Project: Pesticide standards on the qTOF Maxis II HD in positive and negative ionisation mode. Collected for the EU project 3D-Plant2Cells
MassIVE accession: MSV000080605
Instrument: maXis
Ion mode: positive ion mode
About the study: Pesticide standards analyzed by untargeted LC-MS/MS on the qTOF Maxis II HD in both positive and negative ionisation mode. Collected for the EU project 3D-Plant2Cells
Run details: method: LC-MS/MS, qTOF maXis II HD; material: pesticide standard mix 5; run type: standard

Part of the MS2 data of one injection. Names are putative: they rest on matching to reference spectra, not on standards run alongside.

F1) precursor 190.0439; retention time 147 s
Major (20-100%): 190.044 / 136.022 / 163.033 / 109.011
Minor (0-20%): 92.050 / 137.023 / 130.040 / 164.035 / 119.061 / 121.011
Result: Putatively Tricyclazole (C9H7N3S, [M+H]+): Cc1cccc2sc3nncn3c12. Class: Benzotriazoles.
Fragment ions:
92.050 C6H6N+ (C3H2N2S lost)
109.011 C6H5S+ (C3H3N3 lost)
119.061 C7H7N2+ (C2HNS lost)
121.011 C7H5S+ (C2H3N3 lost)
130.040 C7H4N3+ (C2H4S lost)
136.022 C7H6NS+ (C2H2N2 lost)
163.033 C8H7N2S+ (HCN lost)
190.044 C9H8N3S+ precursor

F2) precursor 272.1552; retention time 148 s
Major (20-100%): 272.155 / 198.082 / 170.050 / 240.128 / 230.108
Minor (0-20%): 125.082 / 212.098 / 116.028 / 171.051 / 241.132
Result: [M+H]+ of Methoprotryne (C11H21N5OS); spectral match. COCCCNc1nc(NC(C)C)nc(SC)n1. Compound class: Organoheterocyclic compounds > Triazines.
Fragment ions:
116.028 C3H6N3S+
125.082 C5H9N4+
170.050 C5H8N5S+
198.082 C7H12N5S+ from *Nc1nc(NC(C)C)nc(SC)n1
212.098 C8H14N5S+ from *CNc1nc(NC(C)C)nc(SC)n1
230.108 C8H16N5OS+ (C3H6 lost)
240.128 C10H18N5S+ (CH4O lost)
272.155 C11H22N5OS+ precursor

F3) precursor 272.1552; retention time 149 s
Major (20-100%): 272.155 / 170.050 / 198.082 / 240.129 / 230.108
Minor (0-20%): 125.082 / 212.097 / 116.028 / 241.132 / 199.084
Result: Putatively Methoprotryne (C11H21N5OS, [M+H]+): COCCCNc1nc(NC(C)C)nc(SC)n1. Belongs to Organoheterocyclic compounds > Triazines.
Fragment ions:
116.028 C3H6N3S+
125.082 C5H9N4+
170.050 C5H8N5S+
198.082 C7H12N5S+ from *Nc1nc(NC(C)C)nc(SC)n1
212.097 C8H14N5S+ from *CNc1nc(NC(C)C)nc(SC)n1
230.108 C8H16N5OS+ (C3H6 lost)
240.129 C10H18N5S+ (CH4O lost)
272.155 C11H22N5OS+ precursor

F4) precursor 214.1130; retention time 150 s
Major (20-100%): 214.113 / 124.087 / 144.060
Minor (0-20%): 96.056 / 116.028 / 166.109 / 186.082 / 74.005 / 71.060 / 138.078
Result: Putatively Simetryn (C8H15N5S, [M+H]+): n1c(NCC)nc(SC)nc1NCC. Class: Organoheterocyclic compounds > Triazines.
Fragment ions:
71.060 C3H7N2+
74.005 C2H4NS+
96.056 C4H6N3+
116.028 C3H6N3S+ (C5H10N2 lost)
124.087 C6H10N3+ (C2H6N2S lost)
138.078 C5H8N5+ (C3H8S lost)
144.060 C5H10N3S+ (C3H6N2 lost)
166.109 C7H12N5+ (CH4S lost)
186.082 C6H12N5S+ (C2H4 lost)
214.113 C8H16N5S+ precursor

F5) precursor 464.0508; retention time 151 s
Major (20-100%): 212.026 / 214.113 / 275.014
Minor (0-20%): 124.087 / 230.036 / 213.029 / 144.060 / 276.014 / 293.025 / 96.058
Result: Not annotated.

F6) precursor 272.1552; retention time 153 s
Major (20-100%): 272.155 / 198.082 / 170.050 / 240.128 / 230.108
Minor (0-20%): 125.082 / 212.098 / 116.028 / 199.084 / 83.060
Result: Neutral formula C11H21N5OS ([M+H]+); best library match Methoprotryne, SMILES COCCCNc1nc(NC(C)C)nc(SC)n1. Class: Triazines.
Fragment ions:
83.060 C4H7N2+
116.028 C3H6N3S+
125.082 C5H9N4+
170.050 C5H8N5S+
198.082 C7H12N5S+ from *Nc1nc(NC(C)C)nc(SC)n1
212.098 C8H14N5S+ from *CNc1nc(NC(C)C)nc(SC)n1
230.108 C8H16N5OS+ (C3H6 lost)
240.128 C10H18N5S+ (CH4O lost)
272.155 C11H22N5OS+ precursor

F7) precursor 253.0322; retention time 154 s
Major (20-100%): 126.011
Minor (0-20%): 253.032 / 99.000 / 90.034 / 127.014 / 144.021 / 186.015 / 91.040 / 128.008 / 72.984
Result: C10H9ClN4S, seen as [M+H]+. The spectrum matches thiacloprid, N#CN=C1SCCN1Cc1ccc(Cl)nc1 (MSI level 2). (Pyridines and derivatives).
Fragment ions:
72.984 C3H2Cl+
90.034 C6H4N+
99.000 C5H4Cl+
126.011 C6H5ClN+ from *Cc1ccc(Cl)nc1
186.015 C8H9ClNS+ (C2HN3 lost)
253.032 C10H10ClN4S+ precursor

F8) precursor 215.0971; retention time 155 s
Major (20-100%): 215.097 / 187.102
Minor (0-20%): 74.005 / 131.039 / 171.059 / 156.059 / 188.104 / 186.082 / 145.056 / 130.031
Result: C8H14N4OS, seen as [M+H]+. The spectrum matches Metribuzin, CSc1nnc(C(C)(C)C)c(=O)n1N (MSI level 2). Belongs to Organosulfur compounds > Thioethers.
Fragment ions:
74.005 C2H4NS+
156.059 C6H10N3S+ (C2H5NO lost)
171.059 C7H11N2OS+ (CH4N2 lost)
187.102 C7H15N4S+ (CO lost)
215.097 C8H15N4OS+ precursor

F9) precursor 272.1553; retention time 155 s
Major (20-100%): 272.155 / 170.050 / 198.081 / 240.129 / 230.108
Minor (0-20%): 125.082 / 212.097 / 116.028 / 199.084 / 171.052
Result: [M+H]+ of Methoprotryne (C11H21N5OS); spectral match. COCCCNc1nc(NC(C)C)nc(SC)n1. Compound class: Organoheterocyclic compounds > Triazines.
Fragment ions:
116.028 C3H6N3S+
125.082 C5H9N4+
170.050 C5H8N5S+
198.081 C7H12N5S+ from *Nc1nc(NC(C)C)nc(SC)n1
212.097 C8H14N5S+ from *CNc1nc(NC(C)C)nc(SC)n1
230.108 C8H16N5OS+ (C3H6 lost)
240.129 C10H18N5S+ (CH4O lost)
272.155 C11H22N5OS+ precursor

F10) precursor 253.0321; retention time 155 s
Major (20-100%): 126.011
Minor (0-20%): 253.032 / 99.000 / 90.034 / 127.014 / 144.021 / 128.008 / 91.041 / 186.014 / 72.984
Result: C10H9ClN4S, seen as [M+H]+. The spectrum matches thiacloprid, N#CN=C1SCCN1Cc1ccc(Cl)nc1 (MSI level 2). Class: Organoheterocyclic compounds / Pyridines and derivatives.
Fragment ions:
72.984 C3H2Cl+
90.034 C6H4N+
99.000 C5H4Cl+
126.011 C6H5ClN+ from *Cc1ccc(Cl)nc1
186.014 C8H9ClNS+ (C2HN3 lost)
253.032 C10H10ClN4S+ precursor

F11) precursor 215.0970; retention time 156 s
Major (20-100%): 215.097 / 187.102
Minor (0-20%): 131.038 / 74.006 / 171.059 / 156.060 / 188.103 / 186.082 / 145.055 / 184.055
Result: Putatively Metribuzin (C8H14N4OS, [M+H]+): CSc1nnc(C(C)(C)C)c(=O)n1N. Belongs to Organosulfur compounds > Thioethers.
Fragment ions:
74.006 C2H4NS+
145.055 C4H9N4S+ (C4H6O lost)
156.060 C6H10N3S+ (C2H5NO lost)
171.059 C7H11N2OS+ (CH4N2 lost)
184.055 C7H10N3OS+ (CH5N lost)
187.102 C7H15N4S+ (CO lost)
215.097 C8H15N4OS+ precursor

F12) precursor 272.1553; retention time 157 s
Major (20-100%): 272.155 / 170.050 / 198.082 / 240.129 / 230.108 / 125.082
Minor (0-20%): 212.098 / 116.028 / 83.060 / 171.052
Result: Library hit: Methoprotryne; C11H21N5OS; [M+H]+; COCCCNc1nc(NC(C)C)nc(SC)n1. Class: Organoheterocyclic compounds > Triazines.
Fragment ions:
83.060 C4H7N2+
116.028 C3H6N3S+
125.082 C5H9N4+
170.050 C5H8N5S+
198.082 C7H12N5S+ from *Nc1nc(NC(C)C)nc(SC)n1
212.098 C8H14N5S+ from *CNc1nc(NC(C)C)nc(SC)n1
230.108 C8H16N5OS+ (C3H6 lost)
240.129 C10H18N5S+ (CH4O lost)
272.155 C11H22N5OS+ precursor

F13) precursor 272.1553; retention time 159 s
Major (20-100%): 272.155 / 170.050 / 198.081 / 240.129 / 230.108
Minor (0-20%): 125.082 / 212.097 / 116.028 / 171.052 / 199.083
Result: Putatively Methoprotryne (C11H21N5OS, [M+H]+): c1(NCCCOC)nc(NC(C)C)nc(SC)n1. Class: Triazines.
Fragment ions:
116.028 C3H6N3S+
125.082 C5H9N4+
170.050 C5H8N5S+
198.081 C7H12N5S+ from *Nc1nc(NC(C)C)nc(SC)n1
212.097 C8H14N5S+ from *CNc1nc(NC(C)C)nc(SC)n1
230.108 C8H16N5OS+ (C3H6 lost)
240.129 C10H18N5S+ (CH4O lost)
272.155 C11H22N5OS+ precursor

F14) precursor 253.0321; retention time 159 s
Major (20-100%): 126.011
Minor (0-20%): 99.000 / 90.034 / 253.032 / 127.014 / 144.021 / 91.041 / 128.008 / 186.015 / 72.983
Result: C10H9ClN4S, seen as [M+H]+. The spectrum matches thiacloprid, Clc1ccc(CN2CCSC2=NC#N)cn1 (MSI level 2). Class: Organoheterocyclic compounds / Pyridines and derivatives.
Fragment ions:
90.034 C6H4N+
99.000 C5H4Cl+
126.011 C6H5ClN+ from *Cc1ccc(Cl)nc1
186.015 C8H9ClNS+ (C2HN3 lost)
253.032 C10H10ClN4S+ precursor

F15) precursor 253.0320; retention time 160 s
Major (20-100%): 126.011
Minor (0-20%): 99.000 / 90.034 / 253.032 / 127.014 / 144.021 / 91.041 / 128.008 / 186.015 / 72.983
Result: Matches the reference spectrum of thiacloprid. Formula C10H9ClN4S, ion [M+H]+, structure N#CN=C1SCCN1Cc1ccc(Cl)nc1. Belongs to Organoheterocyclic compounds / Pyridines and derivatives.
Fragment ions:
90.034 C6H4N+
99.000 C5H4Cl+
126.011 C6H5ClN+ from *Cc1ccc(Cl)nc1
186.015 C8H9ClNS+ (C2HN3 lost)
253.032 C10H10ClN4S+ precursor

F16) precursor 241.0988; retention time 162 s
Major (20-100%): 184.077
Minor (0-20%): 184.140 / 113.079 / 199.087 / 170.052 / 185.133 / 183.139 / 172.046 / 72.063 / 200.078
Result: No annotation.

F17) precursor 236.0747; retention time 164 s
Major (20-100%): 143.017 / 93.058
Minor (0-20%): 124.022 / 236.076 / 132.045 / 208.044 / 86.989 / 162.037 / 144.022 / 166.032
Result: C12H13NO2S, seen as [M+H]+. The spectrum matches carboxin, CC1=C(C(=O)Nc2ccccc2)SCCO1 (MSI level 2). Class: Benzenoids / Benzene and substituted derivatives.
Fragment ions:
86.989 C3H3OS+
93.058 C6H7N+•
124.022 C6H6NS+
132.045 C8H6NO+
143.017 C6H7O2S+ from *C(=O)C1=C(C)OCCS1
162.037 C9H8NS+ (C3H6O2 lost)
166.032 C8H8NOS+ (C4H6O lost)
208.044 C10H10NO2S+ (C2H4 lost)
236.076 C12H14NO2S+ precursor

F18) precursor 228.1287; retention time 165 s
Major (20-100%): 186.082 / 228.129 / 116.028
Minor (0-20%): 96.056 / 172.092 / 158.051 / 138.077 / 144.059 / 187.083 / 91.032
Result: Neutral formula C9H17N5S ([M+H]+); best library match Ametryn, SMILES c1(SC)nc(NCC)nc(NC(C)C)n1. Class: Organoheterocyclic compounds > Triazines.
Fragment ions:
91.032 C2H7N2S+
96.056 C4H6N3+
116.028 C3H6N3S+
138.077 C5H8N5+ (C4H10S lost)
144.059 C5H10N3S+ (C4H8N2 lost)
186.082 C6H12N5S+ (C3H6 lost)
228.129 C9H18N5S+ precursor

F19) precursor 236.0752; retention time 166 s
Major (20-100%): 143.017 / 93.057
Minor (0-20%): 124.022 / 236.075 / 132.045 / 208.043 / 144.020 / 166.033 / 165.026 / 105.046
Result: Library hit: carboxin; C12H13NO2S; [M+H]+; CC1=C(C(=O)Nc2ccccc2)SCCO1. (Benzenoids > Benzene and substituted derivatives).
Fragment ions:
93.057 C6H7N+•
124.022 C6H6NS+
132.045 C8H6NO+
143.017 C6H7O2S+ from *C(=O)C1=C(C)OCCS1
166.033 C8H8NOS+ (C4H6O lost)
208.043 C10H10NO2S+ (C2H4 lost)
236.075 C12H14NO2S+ precursor

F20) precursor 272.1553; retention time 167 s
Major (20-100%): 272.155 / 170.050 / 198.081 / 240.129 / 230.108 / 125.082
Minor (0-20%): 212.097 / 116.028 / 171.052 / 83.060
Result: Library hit: Methoprotryne; C11H21N5OS; [M+H]+; COCCCNc1nc(NC(C)C)nc(SC)n1. Compound class: Organoheterocyclic compounds / Triazines.
Fragment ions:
83.060 C4H7N2+
116.028 C3H6N3S+
125.082 C5H9N4+
170.050 C5H8N5S+
198.081 C7H12N5S+ from *Nc1nc(NC(C)C)nc(SC)n1
212.097 C8H14N5S+ from *CNc1nc(NC(C)C)nc(SC)n1
230.108 C8H16N5OS+ (C3H6 lost)
240.129 C10H18N5S+ (CH4O lost)
272.155 C11H22N5OS+ precursor

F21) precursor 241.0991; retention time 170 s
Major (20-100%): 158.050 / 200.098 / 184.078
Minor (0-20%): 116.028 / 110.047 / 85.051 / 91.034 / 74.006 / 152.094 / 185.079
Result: Unassigned.

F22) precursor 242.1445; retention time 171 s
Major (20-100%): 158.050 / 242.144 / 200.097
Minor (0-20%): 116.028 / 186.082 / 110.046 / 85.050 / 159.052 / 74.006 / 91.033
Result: Putatively Prometryn (C10H19N5S, [M+H]+): CSc1nc(NC(C)C)nc(NC(C)C)n1. Class: Triazines.
Fragment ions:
74.006 C2H4NS+
91.033 C2H7N2S+
116.028 C3H6N3S+
200.097 C7H14N5S+ (C3H6 lost)
242.144 C10H20N5S+ precursor

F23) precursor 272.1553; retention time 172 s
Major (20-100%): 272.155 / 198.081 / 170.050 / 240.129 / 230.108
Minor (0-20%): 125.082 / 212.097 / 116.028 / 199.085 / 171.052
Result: Neutral formula C11H21N5OS ([M+H]+); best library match Methoprotryne, SMILES COCCCNc1nc(NC(C)C)nc(SC)n1. Class: Organoheterocyclic compounds > Triazines.
Fragment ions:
116.028 C3H6N3S+
125.082 C5H9N4+
170.050 C5H8N5S+
198.081 C7H12N5S+ from *Nc1nc(NC(C)C)nc(SC)n1
212.097 C8H14N5S+ from *CNc1nc(NC(C)C)nc(SC)n1
230.108 C8H16N5OS+ (C3H6 lost)
240.129 C10H18N5S+ (CH4O lost)
272.155 C11H22N5OS+ precursor

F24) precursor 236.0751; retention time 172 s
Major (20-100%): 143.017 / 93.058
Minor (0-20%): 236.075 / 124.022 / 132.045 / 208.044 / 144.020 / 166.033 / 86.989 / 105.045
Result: C12H13NO2S, seen as [M+H]+. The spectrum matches carboxin, C(=O)(Nc1ccccc1)C1=C(C)OCCS1 (MSI level 2). (Benzene and substituted derivatives).
Fragment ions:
86.989 C3H3OS+
93.058 C6H7N+•
124.022 C6H6NS+
132.045 C8H6NO+
143.017 C6H7O2S+ from *C(=O)C1=C(C)OCCS1
166.033 C8H8NOS+ (C4H6O lost)
208.044 C10H10NO2S+ (C2H4 lost)
236.075 C12H14NO2S+ precursor

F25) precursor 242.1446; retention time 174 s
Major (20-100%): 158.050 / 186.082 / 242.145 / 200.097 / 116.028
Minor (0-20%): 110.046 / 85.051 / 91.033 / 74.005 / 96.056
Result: Ion formula C10H20N5S+; adduct and structure open. Likely class: Triazines.
Fragment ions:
74.005 C2H4NS+
91.033 C2H7N2S+
96.056 C4H6N3+
116.028 C3H6N3S+
186.082 C6H12N5S+ (C4H8 lost)
200.097 C7H14N5S+ (C3H6 lost)
242.145 C10H20N5S+ precursor

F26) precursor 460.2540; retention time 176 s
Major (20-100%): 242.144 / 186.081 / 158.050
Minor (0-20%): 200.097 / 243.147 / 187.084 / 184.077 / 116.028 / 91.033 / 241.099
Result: No confident match or formula.

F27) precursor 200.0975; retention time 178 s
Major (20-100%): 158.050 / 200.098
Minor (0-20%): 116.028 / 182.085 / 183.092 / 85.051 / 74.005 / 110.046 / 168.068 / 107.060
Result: C7H14N5S+; most likely C7H13N5S as [M+H]+. No structure assigned. Likely class: Triazines.
Chance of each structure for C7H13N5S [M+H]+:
6-methylsulfanyl-2-N-propan-2-yl-1,3,5-triazine-2,4-diamine, CSc1nc(N)nc(NC(C)C)n1: 0.49
none of these: 0.51
Fragment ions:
74.005 C2H4NS+
116.028 C3H6N3S+ (C4H8N2 lost)
200.098 C7H14N5S+ precursor

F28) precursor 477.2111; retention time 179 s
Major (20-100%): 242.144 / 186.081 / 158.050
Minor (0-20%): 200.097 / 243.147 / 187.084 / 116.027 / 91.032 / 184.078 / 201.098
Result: Unassigned.

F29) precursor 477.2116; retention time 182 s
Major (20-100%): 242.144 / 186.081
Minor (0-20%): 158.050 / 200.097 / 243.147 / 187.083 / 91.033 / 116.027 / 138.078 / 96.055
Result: Not annotated.

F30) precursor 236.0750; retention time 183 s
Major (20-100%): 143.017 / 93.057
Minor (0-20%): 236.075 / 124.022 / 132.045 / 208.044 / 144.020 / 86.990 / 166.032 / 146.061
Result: C12H13NO2S, seen as [M+H]+. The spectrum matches carboxin, CC1=C(C(=O)Nc2ccccc2)SCCO1 (MSI level 2). Class: Benzene and substituted derivatives.
Fragment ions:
86.990 C3H3OS+
93.057 C6H7N+•
124.022 C6H6NS+
132.045 C8H6NO+
143.017 C6H7O2S+ from *C(=O)C1=C(C)OCCS1
146.061 C9H8NO+ (C3H6OS lost)
166.032 C8H8NOS+ (C4H6O lost)
208.044 C10H10NO2S+ (C2H4 lost)
236.075 C12H14NO2S+ precursor
